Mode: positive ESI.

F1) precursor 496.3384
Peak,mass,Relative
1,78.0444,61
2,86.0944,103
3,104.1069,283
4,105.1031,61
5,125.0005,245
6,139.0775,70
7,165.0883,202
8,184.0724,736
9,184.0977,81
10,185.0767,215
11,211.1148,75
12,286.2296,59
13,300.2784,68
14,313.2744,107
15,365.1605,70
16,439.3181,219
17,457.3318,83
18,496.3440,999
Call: Level 3: LPC 16:0 | C24H50NO7P | [M+H]+. Branching and the place of the chain on the backbone are not determined. Observed at 4.8 min.
Assigned peaks: 104.1069 C5H14NO+; 184.0724 C5H15NO4P+; 313.2744 C22H35N+•; 439.3181 C22H48O6P+ (loss of C2H3NO); 496.3440 C24H51NO7P+ precursor

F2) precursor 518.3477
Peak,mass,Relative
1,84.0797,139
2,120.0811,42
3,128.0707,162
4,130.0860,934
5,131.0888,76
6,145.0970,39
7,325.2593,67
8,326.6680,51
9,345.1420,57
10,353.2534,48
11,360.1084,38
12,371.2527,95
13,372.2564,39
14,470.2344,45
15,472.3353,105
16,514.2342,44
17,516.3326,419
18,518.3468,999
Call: Composition C30H48NO6+; not identified further. Observed at 3.0 min.
Assigned peaks: 84.0797 C5H10N+; 120.0811 C8H10N+; 128.0707 C6H10NO2+; 130.0860 C6H12NO2+; 518.3468 C30H48NO6+ precursor

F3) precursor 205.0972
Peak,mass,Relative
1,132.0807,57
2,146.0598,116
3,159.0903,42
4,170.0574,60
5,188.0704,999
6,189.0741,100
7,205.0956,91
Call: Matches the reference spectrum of Tryptophan. Formula C11H12N2O2, ion [M+H]+, structure NC(Cc1c[nH]c2ccccc12)C(=O)O. Ambiguous: O=C(O)CNCc1c[nH]c2ccccc12 fits too. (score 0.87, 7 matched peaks). Observed at 0.8 min.
Assigned peaks: 132.0807 C9H10N+ (loss of C2H3NO2); 146.0598 C9H8NO+ (loss of C2H5NO); 159.0903 C10H11N2+ (loss of CH2O2); 188.0704 C11H10NO2+ (loss of NH3); 205.0956 C11H13N2O2+ precursor

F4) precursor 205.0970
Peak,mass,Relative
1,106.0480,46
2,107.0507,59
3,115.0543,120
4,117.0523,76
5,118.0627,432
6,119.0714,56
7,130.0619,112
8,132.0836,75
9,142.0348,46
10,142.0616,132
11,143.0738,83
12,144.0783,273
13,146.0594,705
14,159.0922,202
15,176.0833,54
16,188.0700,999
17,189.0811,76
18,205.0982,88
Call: Tryptophan, C11H12N2O2, [M+H]+, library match (level 2). SMILES NC(Cc1c[nH]c2ccccc12)C(=O)O. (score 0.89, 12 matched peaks). Observed at 0.9 min.
Assigned peaks: 115.0543 C9H7+ (loss of C2H6N2O2); 146.0594 C9H8NO+ (loss of C2H5NO); 159.0922 C10H11N2+ tryptophan immonium; 188.0700 C11H10NO2+ (loss of NH3); 205.0982 C11H13N2O2+ precursor

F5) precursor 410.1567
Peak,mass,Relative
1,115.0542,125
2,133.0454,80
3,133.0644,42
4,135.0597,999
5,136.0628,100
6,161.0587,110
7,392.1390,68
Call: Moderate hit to Ezetimibe, O=C1C(CCC(O)c2ccc(F)cc2)C(c2ccc(O)cc2)N1c1ccc(F)cc1; C24H21F2NO3 as [M+H]+. The formula is firmer than the structure. Observed at 4.1 min.
Assigned peaks: 133.0644 C9H9O+; 135.0597 C9H8F+; 161.0587 C10H9O2+

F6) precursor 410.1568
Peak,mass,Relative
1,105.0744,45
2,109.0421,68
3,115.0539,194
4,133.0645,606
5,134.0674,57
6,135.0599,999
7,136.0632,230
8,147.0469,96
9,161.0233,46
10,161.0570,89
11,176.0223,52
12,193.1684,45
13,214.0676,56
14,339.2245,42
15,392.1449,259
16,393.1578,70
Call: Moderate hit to Ezetimibe, O=C1C(CCC(O)c2ccc(F)cc2)C(c2ccc(O)cc2)N1c1ccc(F)cc1; C24H21F2NO3 as [M+H]+. The formula is firmer than the structure. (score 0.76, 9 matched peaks). Observed at 3.8 min.
Assigned peaks: 115.0539 C9H7+; 133.0645 C9H9O+; 135.0599 C9H8F+; 214.0676 C10H10F2NO2+ (loss of C14H12O); 392.1449 C24H20F2NO2+ (loss of H2O)

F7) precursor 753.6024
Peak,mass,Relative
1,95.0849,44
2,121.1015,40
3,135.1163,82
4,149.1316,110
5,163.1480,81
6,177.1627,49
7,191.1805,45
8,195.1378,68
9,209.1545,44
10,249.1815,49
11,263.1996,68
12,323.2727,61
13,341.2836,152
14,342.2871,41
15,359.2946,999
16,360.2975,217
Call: Composition C48H81O6+; not identified further. Observed at 5.2 min.
Assigned peaks: 95.0849 C7H11+; 121.1015 C9H13+; 135.1163 C10H15+; 149.1316 C11H17+; 163.1480 C12H19+; 177.1627 C13H21+; 195.1378 C12H19O2+; 263.1996 C17H27O2+; 323.2727 C24H35+; 341.2836 C24H37O+; 359.2946 C24H39O2+

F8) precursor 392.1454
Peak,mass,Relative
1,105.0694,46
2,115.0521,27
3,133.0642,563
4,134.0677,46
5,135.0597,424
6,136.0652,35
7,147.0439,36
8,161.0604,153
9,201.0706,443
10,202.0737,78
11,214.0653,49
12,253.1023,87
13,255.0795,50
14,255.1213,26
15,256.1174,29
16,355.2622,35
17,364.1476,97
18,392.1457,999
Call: Composition C24H20F2NO2+; not identified further. Likely class: Lactams. Observed at 3.8 min.
Assigned peaks: 105.0694 C8H9+; 133.0642 C9H9O+; 135.0597 C9H8F+; 147.0439 C9H7O2+; 201.0706 C13H10FO+ (loss of C11H10FNO); 255.0795 C19H11O+ (loss of C5H9F2NO); 392.1457 C24H20F2NO2+ precursor

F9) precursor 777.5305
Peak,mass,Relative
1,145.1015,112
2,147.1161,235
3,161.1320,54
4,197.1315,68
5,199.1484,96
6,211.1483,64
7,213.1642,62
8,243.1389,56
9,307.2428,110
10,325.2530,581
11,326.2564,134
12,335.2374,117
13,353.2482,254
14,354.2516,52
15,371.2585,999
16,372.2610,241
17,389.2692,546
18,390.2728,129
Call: Composition C48H73O8+; not identified further. Observed at 4.0 min.
Assigned peaks: 145.1015 C11H13+; 147.1161 C11H15+; 161.1320 C12H17+; 197.1315 C15H17+; 199.1484 C15H19+; 211.1483 C16H19+; 213.1642 C16H21+; 325.2530 C23H33O+; 335.2374 C24H31O+; 353.2482 C24H33O2+; 371.2585 C24H35O3+; 389.2692 C24H37O4+

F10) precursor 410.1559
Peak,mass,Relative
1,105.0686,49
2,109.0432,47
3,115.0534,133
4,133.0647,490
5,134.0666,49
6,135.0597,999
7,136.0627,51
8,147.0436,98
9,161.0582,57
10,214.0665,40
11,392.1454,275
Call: Neutral formula C24H21F2NO3 ([M+H]+); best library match Ezetimibe, SMILES O=C1C(CCC(O)c2ccc(F)cc2)C(c2ccc(O)cc2)N1c1ccc(F)cc1. Observed at 3.8 min.
Assigned peaks: 105.0686 C8H9+; 115.0534 C9H7+; 135.0597 C9H8F+; 147.0436 C9H7O2+; 392.1454 C24H20F2NO2+ (loss of H2O)

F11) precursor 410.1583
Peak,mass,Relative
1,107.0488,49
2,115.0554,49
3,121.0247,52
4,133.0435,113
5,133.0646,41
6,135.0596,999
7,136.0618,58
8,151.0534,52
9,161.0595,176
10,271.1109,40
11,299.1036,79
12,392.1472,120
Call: Composition C24H22F2NO3+; not identified further. Observed at 4.1 min.
Assigned peaks: 107.0488 C7H7O+; 115.0554 C6H8FO+; 133.0435 C9H6F+; 135.0596 C9H8F+; 151.0534 C12H7+

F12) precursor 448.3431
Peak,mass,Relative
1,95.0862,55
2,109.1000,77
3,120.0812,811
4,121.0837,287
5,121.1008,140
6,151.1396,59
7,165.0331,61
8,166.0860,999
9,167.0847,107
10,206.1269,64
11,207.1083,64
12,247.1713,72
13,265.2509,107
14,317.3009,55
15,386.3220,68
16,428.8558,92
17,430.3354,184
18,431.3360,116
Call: Composition C27H46NO4+; not identified further. Observed at 5.6 min.
Assigned peaks: 95.0862 C7H11+; 109.1000 C8H13+; 120.0812 C8H10N+; 121.1008 C9H13+; 166.0860 C9H12NO2+; 167.0847 C13H11+; 265.2509 C18H33O+ (loss of C9H13NO3)

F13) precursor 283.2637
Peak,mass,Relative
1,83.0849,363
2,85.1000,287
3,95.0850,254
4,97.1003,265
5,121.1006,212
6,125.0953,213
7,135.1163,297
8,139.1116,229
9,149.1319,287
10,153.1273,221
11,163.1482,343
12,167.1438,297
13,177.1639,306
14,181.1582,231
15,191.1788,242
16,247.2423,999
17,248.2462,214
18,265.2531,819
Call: Composition C18H35O2+; not identified further. Observed at 5.5 min.
Assigned peaks: 83.0849 C6H11+; 85.1000 C6H13+ (loss of C12H22O2); 95.0850 C7H11+ (loss of C11H24O2); 97.1003 C7H13+ (loss of C11H22O2); 121.1006 C9H13+ (loss of C9H22O2); 125.0953 C8H13O+ (loss of C10H22O); 135.1163 C10H15+ (loss of C8H20O2); 139.1116 C9H15O+ (loss of C9H20O); 149.1319 C11H17+ (loss of C7H18O2); 153.1273 C10H17O+ (loss of C8H18O); 181.1582 C12H21O+ (loss of C6H14O); 247.2423 C18H31+ (loss of 2 H2O); 265.2531 C18H33O+ (loss of H2O)

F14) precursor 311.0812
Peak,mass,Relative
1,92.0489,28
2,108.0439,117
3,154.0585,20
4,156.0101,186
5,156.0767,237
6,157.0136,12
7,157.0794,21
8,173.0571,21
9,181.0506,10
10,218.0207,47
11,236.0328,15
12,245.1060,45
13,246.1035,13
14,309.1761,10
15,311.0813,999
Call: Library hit: Sulfadimethoxine; C12H14N4O4S; [M+H]+; COc1cc(NS(=O)(=O)c2ccc(N)cc2)nc(OC)n1. Alternative with the same formula: Sulfadoxine (COc1ncnc(NS(=O)(=O)c2ccc(N)cc2)c1OC). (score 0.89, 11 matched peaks). Observed at 2.9 min.
Assigned peaks: 92.0489 C6H6N+; 108.0439 C6H6NO+; 156.0101 C6H6NO2S+ (loss of C6H9N3O2); 156.0767 C6H10N3O2+ (loss of C6H5NO2S); 311.0813 C12H15N4O4S+ precursor

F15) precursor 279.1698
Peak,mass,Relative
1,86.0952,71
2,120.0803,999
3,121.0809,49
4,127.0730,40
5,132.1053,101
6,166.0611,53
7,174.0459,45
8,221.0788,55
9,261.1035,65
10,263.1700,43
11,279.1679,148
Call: C15H23N2O3+; most likely C15H22N2O3 as [M+H]+. No structure assigned. Observed at 2.4 min.
Assigned peaks: 120.0803 C8H10N+ (loss of C7H13NO3); 279.1679 C15H23N2O3+ precursor
Possible structures for C15H22N2O3 [M+H]+ (probability): H-Phe-Leu-OH, CC(C)CC(NC(=O)C(N)Cc1ccccc1)C(=O)O, p=0.15; Phenylalanylisoleucine, CCC(C)C(NC(=O)C(N)Cc1ccccc1)C(=O)O, p=0.05; none of these, p=0.80

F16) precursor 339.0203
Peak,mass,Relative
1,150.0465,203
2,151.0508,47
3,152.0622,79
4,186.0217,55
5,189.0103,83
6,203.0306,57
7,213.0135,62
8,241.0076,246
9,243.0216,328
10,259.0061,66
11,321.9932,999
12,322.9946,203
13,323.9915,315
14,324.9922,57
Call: chlorthalidone, NS(=O)(=O)c1cc(C2(O)NC(=O)c3ccccc32)ccc1Cl or a close isomer (C14H11ClN2O4S, [M+H]+). Observed at 2.7 min.
Assigned peaks: 186.0217 C7H8NO3S+ (loss of C7H4ClNO); 213.0135 C10H10ClOS+ (loss of C4H2N2O3); 241.0076 C11H10ClO2S+ (loss of C3H2N2O2); 243.0216 C12H7N2O2S+ (loss of C2H5ClO2); 259.0061 C13H7O4S+ (loss of CH5ClN2); 321.9932 C14H9ClNO4S+ (loss of NH3)
Possible structures for C14H11ClN2O4S [M+H]+ (probability): chlorthalidone, NS(=O)(=O)c1cc(C2(O)NC(=O)c3ccccc32)ccc1Cl, p=0.34; 2-(4-chloro-3-sulfamoylbenzoyl)benzamide, NC(=O)c1ccccc1C(=O)c1ccc(Cl)c(S(N)(=O)=O)c1 (in silico), p=0.05; none of these, p=0.61

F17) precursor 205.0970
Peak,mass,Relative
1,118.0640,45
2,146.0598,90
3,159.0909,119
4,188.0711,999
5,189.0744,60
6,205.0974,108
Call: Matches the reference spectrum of Tryptophan. Formula C11H12N2O2, ion [M+H]+, structure NC(Cc1c[nH]c2ccccc12)C(=O)O. Alternative with the same formula: O=C(O)CNCc1c[nH]c2ccccc12. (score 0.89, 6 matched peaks). Observed at 0.9 min.
Assigned peaks: 118.0640 C8H8N+ (loss of C3H5NO2); 146.0598 C9H8NO+ (loss of C2H5NO); 159.0909 C10H11N2+ (loss of CH2O2); 188.0711 C11H10NO2+ (loss of NH3); 205.0974 C11H13N2O2+ precursor

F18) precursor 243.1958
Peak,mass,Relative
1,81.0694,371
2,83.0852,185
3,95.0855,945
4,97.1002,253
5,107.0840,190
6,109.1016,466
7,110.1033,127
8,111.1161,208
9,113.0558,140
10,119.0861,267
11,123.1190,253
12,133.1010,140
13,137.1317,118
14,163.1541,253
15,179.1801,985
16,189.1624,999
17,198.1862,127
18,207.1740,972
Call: C14H27O3+; most likely C14H26O3 as [M+H]+. No structure assigned. Observed at 4.4 min.
Assigned peaks: 81.0694 C6H9+ (loss of C8H18O3); 83.0852 C6H11+ (loss of C8H16O3); 95.0855 C7H11+ (loss of C7H16O3); 97.1002 C7H13+ (loss of C7H14O3); 109.1016 C8H13+ (loss of C6H14O3); 111.1161 C8H15+ (loss of C6H12O3); 119.0861 C9H11+ (loss of C5H16O3); 133.1010 C10H13+ (loss of C4H14O3); 137.1317 C10H17+ (loss of C4H10O3); 189.1624 C14H21+ (loss of 3 H2O); 207.1740 C14H23O+ (loss of 2 H2O)

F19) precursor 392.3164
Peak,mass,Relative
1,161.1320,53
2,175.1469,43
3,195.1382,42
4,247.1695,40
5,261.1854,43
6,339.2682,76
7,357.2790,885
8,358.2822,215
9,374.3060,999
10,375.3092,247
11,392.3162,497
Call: C24H42NO3+; most likely C24H41NO3 as [M+H]+. No structure assigned. Observed at 3.2 min.
Assigned peaks: 161.1320 C12H17+; 175.1469 C13H19+; 195.1382 C12H19O2+ (loss of C12H23NO); 247.1695 C16H23O2+ (loss of C8H19NO); 261.1854 C17H25O2+ (loss of C7H17NO); 339.2682 C24H35O+ (loss of 2 H2O + NH3); 357.2790 C24H37O2+ (loss of H2O + NH3); 374.3060 C24H40NO2+ (loss of H2O); 392.3162 C24H42NO3+ precursor
Possible structures for C24H41NO3 [M+H]+ (probability): CC(CCC(=O)O)C1CCC2C3CCC4CC(N)CCC4(C)C3CC(O)C12C, p=0.06; CC(CCC(=O)O)C1CCC2C3C(O)CC4CC(N)CCC4(C)C3CCC12C, p=0.05; none of these, p=0.89

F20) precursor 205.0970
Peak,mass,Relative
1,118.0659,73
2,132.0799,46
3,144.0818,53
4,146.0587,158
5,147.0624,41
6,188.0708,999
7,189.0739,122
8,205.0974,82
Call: Neutral formula C11H12N2O2 ([M+H]+); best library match Tryptophan, SMILES NC(Cc1c[nH]c2ccccc12)C(=O)O. The spectrum does not separate it from O=C(O)CNCc1c[nH]c2ccccc12. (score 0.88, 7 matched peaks). Observed at 0.9 min.
Assigned peaks: 132.0799 C9H10N+ (loss of C2H3NO2); 146.0587 C9H8NO+ (loss of C2H5NO); 188.0708 C11H10NO2+ (loss of NH3); 205.0974 C11H13N2O2+ precursor

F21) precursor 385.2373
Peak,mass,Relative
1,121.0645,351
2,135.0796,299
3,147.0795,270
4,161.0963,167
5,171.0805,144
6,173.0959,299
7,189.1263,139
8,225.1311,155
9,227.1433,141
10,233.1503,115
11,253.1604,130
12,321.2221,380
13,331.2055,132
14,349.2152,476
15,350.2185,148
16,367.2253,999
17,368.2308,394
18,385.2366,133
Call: C24H33O4+; most likely C24H32O4 as [M+H]+. No structure assigned. Observed at 3.5 min.
Assigned peaks: 121.0645 C8H9O+; 135.0796 C9H11O+; 147.0795 C10H11O+; 161.0963 C11H13O+; 171.0805 C12H11O+; 173.0959 C12H13O+; 189.1263 C13H17O+ (loss of C11H16O3); 227.1433 C16H19O+ (loss of C8H14O3); 331.2055 C24H27O+ (loss of 3 H2O); 349.2152 C24H29O2+ (loss of 2 H2O); 367.2253 C24H31O3+ (loss of H2O); 385.2366 C24H33O4+ precursor
Possible structures for C24H32O4 [M+H]+ (probability): CC(CCC(=O)O)C1CCC2C3CCC4=CC(=O)C=CC4(C)C3CC(=O)C12C, p=0.29; CC12C=CC(=O)C=C1CCC1C2CCC2(C)C1C1CCC1C2(O)CCC(=O)O, p=0.07; none of these, p=0.64

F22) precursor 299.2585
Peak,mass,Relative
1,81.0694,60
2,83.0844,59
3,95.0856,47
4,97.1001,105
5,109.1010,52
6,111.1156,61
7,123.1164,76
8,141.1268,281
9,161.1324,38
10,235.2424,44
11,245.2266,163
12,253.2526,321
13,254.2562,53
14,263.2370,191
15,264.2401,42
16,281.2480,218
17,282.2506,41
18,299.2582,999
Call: Composition C18H35O3+; not identified further. Observed at 5.7 min.
Assigned peaks: 81.0694 C6H9+; 83.0844 C6H11+; 95.0856 C7H11+; 97.1001 C7H13+; 109.1010 C8H13+ (loss of C10H22O3); 111.1156 C8H15+ (loss of C10H20O3); 123.1164 C9H15+ (loss of C9H20O3); 141.1268 C9H17O+ (loss of C9H18O2); 161.1324 C12H17+ (loss of C6H18O3); 235.2424 C17H31+ (loss of CH2O2 + H2O); 245.2266 C18H29+ (loss of 3 H2O); 253.2526 C17H33O+ (loss of CH2O2); 263.2370 C18H31O+ (loss of 2 H2O); 281.2480 C18H33O2+ (loss of H2O); 299.2582 C18H35O3+ precursor

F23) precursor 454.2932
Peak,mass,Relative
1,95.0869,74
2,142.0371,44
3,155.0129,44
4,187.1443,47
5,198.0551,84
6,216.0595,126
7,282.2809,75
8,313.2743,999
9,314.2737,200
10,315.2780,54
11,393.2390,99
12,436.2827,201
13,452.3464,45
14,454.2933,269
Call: Fragments are those of a lysophosphatidylethanolamine. Mass fits LPE 16:0, C21H44NO7P, as [M+H]+. Branching and the place of the chain on the backbone are not determined. Observed at 4.7 min.
Assigned peaks: 313.2743 C19H37O3+ (loss of C2H8NO4P); 393.2390 C19H38O6P+ (loss of C2H7NO); 436.2827 C21H43NO6P+ (loss of H2O); 454.2933 C21H45NO7P+ precursor

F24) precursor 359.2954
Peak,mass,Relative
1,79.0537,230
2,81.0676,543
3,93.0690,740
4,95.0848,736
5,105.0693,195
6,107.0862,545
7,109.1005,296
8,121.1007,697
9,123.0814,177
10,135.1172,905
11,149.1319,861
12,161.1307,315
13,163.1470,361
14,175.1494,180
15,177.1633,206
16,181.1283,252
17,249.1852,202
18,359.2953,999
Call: Composition C24H39O2+; not identified further. Observed at 5.2 min.
Assigned peaks: 79.0537 C6H7+; 93.0690 C7H9+; 95.0848 C7H11+; 105.0693 C8H9+; 107.0862 C8H11+; 109.1005 C8H13+; 121.1007 C9H13+; 135.1172 C10H15+; 149.1319 C11H17+; 163.1470 C12H19+ (loss of C12H20O2); 177.1633 C13H21+ (loss of C11H18O2); 249.1852 C16H25O2+ (loss of C8H14); 359.2953 C24H39O2+ precursor

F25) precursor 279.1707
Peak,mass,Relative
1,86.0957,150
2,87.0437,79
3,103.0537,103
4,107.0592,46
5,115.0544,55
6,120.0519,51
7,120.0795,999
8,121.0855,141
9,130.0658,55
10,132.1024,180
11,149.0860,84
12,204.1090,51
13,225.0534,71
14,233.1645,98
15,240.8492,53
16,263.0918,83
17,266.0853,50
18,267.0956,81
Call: C15H23N2O3+; most likely C15H22N2O3 as [M+H]+. No structure assigned. Observed at 2.4 min.
Assigned peaks: 86.0957 C5H12N+ (loss of C10H11NO3); 87.0437 C4H7O2+ (loss of C11H16N2O); 103.0537 C8H7+ (loss of C7H16N2O3); 107.0592 C6H7N2+ (loss of C9H16O3); 115.0544 C9H7+ (loss of C6H16N2O3); 120.0795 C8H10N+ (loss of C7H13NO3); 132.1024 C6H14NO2+ (loss of C9H9NO); 233.1645 C14H21N2O+ (loss of CH2O2)

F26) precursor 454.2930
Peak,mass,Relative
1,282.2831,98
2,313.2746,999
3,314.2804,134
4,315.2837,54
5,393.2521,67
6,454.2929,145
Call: Fragments are those of a lysophosphatidylethanolamine. Mass fits LPE 16:0, C21H44NO7P, as [M+H]+. The spectrum gives chain length, not branching or attachment site. Observed at 4.8 min.

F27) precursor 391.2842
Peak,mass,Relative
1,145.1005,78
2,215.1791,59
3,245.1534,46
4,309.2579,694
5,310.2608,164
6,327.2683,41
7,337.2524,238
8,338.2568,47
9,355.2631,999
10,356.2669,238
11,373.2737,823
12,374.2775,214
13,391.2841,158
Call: [M+H]+ of 12-Ketolithocholic acid (C24H38O4); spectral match. CC(CCC(=O)O)C1CCC2C3CCC4CC(O)CCC4(C)C3CC(=O)C12C Stereochemistry is not determined. Observed at 3.9 min.
Assigned peaks: 145.1005 C11H13+; 215.1791 C16H23+ (loss of C8H16O4); 245.1534 C16H21O2+ (loss of C8H18O2); 309.2579 C23H33+ (loss of CH6O4); 327.2683 C23H35O+ (loss of CH2O2 + H2O); 337.2524 C24H33O+ (loss of 3 H2O); 355.2631 C24H35O2+ (loss of 2 H2O); 373.2737 C24H37O3+ (loss of H2O); 391.2841 C24H39O4+ precursor

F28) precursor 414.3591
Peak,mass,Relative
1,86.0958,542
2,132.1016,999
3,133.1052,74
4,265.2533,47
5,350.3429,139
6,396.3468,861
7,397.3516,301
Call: Composition C24H48NO4+; not identified further. Observed at 5.6 min.
Assigned peaks: 86.0958 C5H12N+; 132.1016 C6H14NO2+; 396.3468 C24H46NO3+ (loss of H2O)

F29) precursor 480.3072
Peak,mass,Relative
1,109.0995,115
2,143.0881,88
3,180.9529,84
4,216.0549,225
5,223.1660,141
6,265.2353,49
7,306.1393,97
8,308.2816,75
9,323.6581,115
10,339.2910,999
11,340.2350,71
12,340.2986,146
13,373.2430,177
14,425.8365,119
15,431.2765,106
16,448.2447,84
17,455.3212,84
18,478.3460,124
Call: lysophosphatidylethanolamine; LPE 18:1; C23H46NO7P; [M+H]+. Observed at 4.9 min.
Assigned peaks: 180.9529 C3H2O7P+; 216.0549 C9H13O4P+•

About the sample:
Species: Homo sapiens
Acquired on: maXis
Study design: Fecal samples from a twin cohort were analysed by untargeted LC-MS to find non-invasive biomarkers of disease severity in non-alcoholic fatty liver disease. Healthy participants are compared with people with liver cirrhosis.
Material: feces
Clinical group: healthy
Method: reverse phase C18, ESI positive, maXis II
Extract: methanol-water (1:1)
Study: twin study
